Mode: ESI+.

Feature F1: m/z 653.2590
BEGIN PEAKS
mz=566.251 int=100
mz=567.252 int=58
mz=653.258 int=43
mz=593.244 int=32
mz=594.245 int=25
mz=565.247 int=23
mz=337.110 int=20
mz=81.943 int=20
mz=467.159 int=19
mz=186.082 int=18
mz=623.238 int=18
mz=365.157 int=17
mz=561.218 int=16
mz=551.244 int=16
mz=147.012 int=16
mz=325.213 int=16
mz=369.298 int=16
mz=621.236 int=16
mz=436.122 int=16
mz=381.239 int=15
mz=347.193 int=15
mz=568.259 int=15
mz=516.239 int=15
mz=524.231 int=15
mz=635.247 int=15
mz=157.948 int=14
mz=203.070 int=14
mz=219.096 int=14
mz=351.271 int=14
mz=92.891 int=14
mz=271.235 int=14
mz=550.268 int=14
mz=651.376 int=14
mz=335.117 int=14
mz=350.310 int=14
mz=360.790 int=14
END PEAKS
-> C26H35F2N10O8+ fits the precursor and fragments; [M+H]+ of C26H34F2N10O8. Structure not assigned. Elutes at 7.6 min.
Peak formulas, by exact mass: 271.235 C11H27N8+; 550.268 C24H34F2N9O4+; 561.218 C22H29N10O8+; 567.252 C24H33F2N8O6+; 568.259 C24H34F2N8O6+•; 594.245 C24H33FN9O8+; 621.236 C25H31F2N10O7+; 635.247 C26H33F2N10O7+; 653.258 C26H35F2N10O8+ (precursor)

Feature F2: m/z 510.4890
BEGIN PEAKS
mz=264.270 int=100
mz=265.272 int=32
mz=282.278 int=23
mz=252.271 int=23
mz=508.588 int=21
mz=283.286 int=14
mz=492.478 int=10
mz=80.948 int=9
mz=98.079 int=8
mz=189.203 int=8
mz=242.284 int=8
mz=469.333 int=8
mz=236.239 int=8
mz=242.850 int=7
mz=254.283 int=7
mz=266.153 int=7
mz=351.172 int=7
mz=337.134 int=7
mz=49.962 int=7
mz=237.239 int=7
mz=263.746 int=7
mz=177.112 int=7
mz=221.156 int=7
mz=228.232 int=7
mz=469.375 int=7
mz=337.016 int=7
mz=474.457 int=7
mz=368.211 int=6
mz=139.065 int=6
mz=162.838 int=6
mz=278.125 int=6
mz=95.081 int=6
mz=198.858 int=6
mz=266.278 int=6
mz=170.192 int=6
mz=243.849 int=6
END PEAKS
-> Cer 18:1;O2/14:0, C32H63NO3, [M+H]+; ceramide by its class-specific fragments. Elutes at 10.3 min.
Peak formulas, by exact mass: 228.232 C14H30NO+; 242.284 C16H36N+; 264.270 C18H34N+; 282.278 C18H36NO+; 492.478 C32H62NO2+

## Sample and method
Species named by the depositors: Porites
MS platform: maXis
Study design: Metabolomics of coral and algal interface samples, with Porites coral listed as the organism. Blanks and pooled QC runs are included.
This injection: method: maXis QTOF
Dataset: Coral Interface Metabolomics
Tags: Coral
